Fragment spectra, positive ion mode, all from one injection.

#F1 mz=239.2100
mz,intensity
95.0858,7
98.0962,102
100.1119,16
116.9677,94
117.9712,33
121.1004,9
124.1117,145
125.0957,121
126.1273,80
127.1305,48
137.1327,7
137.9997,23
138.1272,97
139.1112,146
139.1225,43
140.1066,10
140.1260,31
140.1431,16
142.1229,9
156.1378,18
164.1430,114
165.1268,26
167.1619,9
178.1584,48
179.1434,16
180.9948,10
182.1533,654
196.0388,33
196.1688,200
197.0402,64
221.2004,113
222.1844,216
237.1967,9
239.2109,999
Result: Ion C14H27N2O+, likely [M+H]+ of C14H26N2O; structure open. RT = 77.1 min

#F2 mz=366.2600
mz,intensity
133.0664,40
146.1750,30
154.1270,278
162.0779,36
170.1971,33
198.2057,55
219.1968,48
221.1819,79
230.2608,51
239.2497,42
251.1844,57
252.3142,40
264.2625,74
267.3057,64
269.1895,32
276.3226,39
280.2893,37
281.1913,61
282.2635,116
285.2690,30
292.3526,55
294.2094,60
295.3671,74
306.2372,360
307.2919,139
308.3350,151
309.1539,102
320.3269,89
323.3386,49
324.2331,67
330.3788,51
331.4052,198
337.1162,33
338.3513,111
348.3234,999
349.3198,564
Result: No confident match or formula. RT = 81.6 min

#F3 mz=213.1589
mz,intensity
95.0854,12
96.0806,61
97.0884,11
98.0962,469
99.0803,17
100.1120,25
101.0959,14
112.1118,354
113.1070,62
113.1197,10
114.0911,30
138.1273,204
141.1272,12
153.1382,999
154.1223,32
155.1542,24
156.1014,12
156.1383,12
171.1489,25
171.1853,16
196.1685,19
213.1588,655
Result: Fragment formulas: 153.1382 C9H17N2+, 138.1273 C9H16N+, 112.1118 C7H14N+, 98.0962 C6H12N+. Ion C11H21N2O2+, likely [M+H]+ of C11H20N2O2; structure open. RT = 79.2 min

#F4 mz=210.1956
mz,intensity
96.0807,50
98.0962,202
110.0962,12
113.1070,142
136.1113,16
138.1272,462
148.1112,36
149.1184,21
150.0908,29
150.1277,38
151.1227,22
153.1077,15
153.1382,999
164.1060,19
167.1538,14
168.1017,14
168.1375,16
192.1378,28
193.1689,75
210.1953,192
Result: Fragments: 153.1382 C9H17N2+, 138.1272 C9H16N+. Ion C12H24N3+, likely [M+H]+ of C12H23N3; structure open. RT = 79.4 min

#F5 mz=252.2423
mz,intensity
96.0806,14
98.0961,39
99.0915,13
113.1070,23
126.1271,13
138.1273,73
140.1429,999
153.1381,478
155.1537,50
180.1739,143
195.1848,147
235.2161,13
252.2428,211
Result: Fragments: 195.1848 C12H23N2+, 180.1739 C12H22N+, 153.1381 C9H17N2+, 140.1429 C9H18N+. Ion C15H30N3+, likely [M+H]+ of C15H29N3; structure open. RT = 79.2 min

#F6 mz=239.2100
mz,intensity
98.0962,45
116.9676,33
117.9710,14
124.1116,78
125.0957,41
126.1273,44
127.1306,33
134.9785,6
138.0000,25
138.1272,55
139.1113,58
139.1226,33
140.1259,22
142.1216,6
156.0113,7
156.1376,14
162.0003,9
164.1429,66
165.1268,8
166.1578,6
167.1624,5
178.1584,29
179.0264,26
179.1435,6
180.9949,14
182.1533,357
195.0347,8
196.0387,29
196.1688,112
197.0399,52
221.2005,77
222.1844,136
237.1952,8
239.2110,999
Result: Fragment formulas: 222.1844 C14H24NO+, 196.1688 C12H22NO+, 182.1533 C11H20NO+. Ion C14H27N2O+, likely [M+H]+ of C14H26N2O; structure open. RT = 79.2 min

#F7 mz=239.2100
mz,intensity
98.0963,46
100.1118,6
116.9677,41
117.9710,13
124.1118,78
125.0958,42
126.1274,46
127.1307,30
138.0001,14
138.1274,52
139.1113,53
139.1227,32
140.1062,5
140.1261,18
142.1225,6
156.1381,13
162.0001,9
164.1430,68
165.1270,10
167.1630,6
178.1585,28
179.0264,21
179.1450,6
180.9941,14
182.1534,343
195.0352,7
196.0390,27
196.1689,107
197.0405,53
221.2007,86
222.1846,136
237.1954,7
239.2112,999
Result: Main product ions: 222.1846 C14H24NO+, 221.2007 C14H25N2+, 196.1689 C12H22NO+, 182.1534 C11H20NO+. Ion C14H27N2O+, likely [M+H]+ of C14H26N2O; structure open. RT = 78.1 min

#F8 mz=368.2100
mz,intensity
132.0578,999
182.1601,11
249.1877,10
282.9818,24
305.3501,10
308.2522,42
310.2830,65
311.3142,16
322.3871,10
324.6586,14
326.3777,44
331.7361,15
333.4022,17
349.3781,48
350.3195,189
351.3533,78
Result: Unknown. RT = 80.0 min

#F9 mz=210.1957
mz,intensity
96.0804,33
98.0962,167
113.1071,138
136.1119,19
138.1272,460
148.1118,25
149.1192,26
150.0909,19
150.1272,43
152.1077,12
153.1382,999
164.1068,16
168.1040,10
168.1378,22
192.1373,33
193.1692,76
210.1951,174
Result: Fragment formulas: 153.1382 C9H17N2+, 138.1272 C9H16N+, 98.0962 C6H12N+. Ion C12H24N3+, likely [M+H]+ of C12H23N3; structure open. RT = 78.3 min

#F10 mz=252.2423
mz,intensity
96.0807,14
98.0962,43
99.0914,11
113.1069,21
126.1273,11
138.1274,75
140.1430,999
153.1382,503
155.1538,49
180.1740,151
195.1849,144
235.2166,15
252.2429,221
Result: Ion C15H30N3+, likely [M+H]+ of C15H29N3; structure open. RT = 80.2 min

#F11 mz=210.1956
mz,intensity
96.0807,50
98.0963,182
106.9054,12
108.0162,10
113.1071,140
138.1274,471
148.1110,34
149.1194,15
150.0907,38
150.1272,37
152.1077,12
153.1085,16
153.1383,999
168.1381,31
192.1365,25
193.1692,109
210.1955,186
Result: Assigned ions: 193.1692 C12H21N2+, 153.1383 C9H17N2+, 138.1274 C9H16N+, 113.1071 C6H13N2+, 98.0963 C6H12N+, 96.0807 C6H10N+. Ion C12H24N3+, likely [M+H]+ of C12H23N3; structure open. RT = 77.2 min

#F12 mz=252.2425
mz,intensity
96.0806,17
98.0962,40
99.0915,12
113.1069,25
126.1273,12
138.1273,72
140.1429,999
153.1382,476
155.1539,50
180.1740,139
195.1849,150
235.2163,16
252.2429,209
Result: Peaks explained: 195.1849 C12H23N2+, 180.1740 C12H22N+, 153.1382 C9H17N2+, 140.1429 C9H18N+. Ion C15H30N3+, likely [M+H]+ of C15H29N3; structure open. RT = 78.1 min

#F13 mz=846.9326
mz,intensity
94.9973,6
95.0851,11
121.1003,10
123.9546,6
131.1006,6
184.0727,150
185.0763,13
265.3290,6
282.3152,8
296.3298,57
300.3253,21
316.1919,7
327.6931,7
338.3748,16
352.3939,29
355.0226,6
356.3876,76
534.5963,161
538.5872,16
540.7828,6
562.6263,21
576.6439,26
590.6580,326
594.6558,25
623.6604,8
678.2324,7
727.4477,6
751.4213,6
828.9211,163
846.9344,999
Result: No annotation. RT = 79.4 min

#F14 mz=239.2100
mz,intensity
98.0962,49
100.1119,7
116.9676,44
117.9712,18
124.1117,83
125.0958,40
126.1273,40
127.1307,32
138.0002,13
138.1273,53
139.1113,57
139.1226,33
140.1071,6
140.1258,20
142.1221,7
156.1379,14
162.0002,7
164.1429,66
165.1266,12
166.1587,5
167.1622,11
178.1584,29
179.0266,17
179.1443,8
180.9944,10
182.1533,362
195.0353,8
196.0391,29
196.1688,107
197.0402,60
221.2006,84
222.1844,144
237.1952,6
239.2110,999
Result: Main product ions: 222.1844 C14H24NO+, 221.2006 C14H25N2+, 196.1688 C12H22NO+, 182.1533 C11H20NO+. Ion C14H27N2O+, likely [M+H]+ of C14H26N2O; structure open. RT = 81.3 min

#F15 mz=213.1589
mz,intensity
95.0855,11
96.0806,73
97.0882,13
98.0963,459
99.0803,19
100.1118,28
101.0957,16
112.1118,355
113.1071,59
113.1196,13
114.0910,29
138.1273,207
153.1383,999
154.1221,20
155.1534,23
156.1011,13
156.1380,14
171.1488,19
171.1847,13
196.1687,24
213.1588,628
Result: Main product ions: 153.1383 C9H17N2+, 138.1273 C9H16N+, 113.1071 C6H13N2+, 112.1118 C7H14N+, 98.0963 C6H12N+, 96.0806 C6H10N+. Ion C11H21N2O2+, likely [M+H]+ of C11H20N2O2; structure open. RT = 81.3 min

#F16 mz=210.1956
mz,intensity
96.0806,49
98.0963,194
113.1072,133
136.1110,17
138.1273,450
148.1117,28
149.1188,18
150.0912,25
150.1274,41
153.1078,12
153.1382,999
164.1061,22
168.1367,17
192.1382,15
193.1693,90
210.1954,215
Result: Fragment formulas: 153.1382 C9H17N2+, 138.1273 C9H16N+, 98.0963 C6H12N+. Ion C12H24N3+, likely [M+H]+ of C12H23N3; structure open. RT = 80.5 min

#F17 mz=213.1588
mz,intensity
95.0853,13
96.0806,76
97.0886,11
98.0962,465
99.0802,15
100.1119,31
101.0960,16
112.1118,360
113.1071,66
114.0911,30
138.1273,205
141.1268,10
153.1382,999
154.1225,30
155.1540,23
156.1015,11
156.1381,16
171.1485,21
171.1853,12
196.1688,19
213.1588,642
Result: Ion C11H21N2O2+, likely [M+H]+ of C11H20N2O2; structure open. RT = 80.3 min

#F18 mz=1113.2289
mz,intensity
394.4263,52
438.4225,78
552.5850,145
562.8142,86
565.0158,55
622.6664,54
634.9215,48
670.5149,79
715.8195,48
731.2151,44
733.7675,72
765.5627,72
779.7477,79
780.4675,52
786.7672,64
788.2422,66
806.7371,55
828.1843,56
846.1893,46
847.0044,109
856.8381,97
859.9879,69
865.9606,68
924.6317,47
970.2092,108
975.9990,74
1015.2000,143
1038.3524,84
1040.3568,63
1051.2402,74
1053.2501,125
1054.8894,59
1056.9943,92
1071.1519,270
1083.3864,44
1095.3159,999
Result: No annotation. RT = 80.6 min

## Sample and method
Sample origin: Homo sapiens
Mass spectrometer: LTQ Orbitrap Velos
Preparation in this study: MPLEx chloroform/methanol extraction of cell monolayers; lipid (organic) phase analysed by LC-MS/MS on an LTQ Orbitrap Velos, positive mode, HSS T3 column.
Treatment: mock infection
Method: lipidomics LC-MS/MS positive mode, HSS T3 column, LTQ Orbitrap Velos
Time: 48 h
Material: primary human airway epithelial cells
Data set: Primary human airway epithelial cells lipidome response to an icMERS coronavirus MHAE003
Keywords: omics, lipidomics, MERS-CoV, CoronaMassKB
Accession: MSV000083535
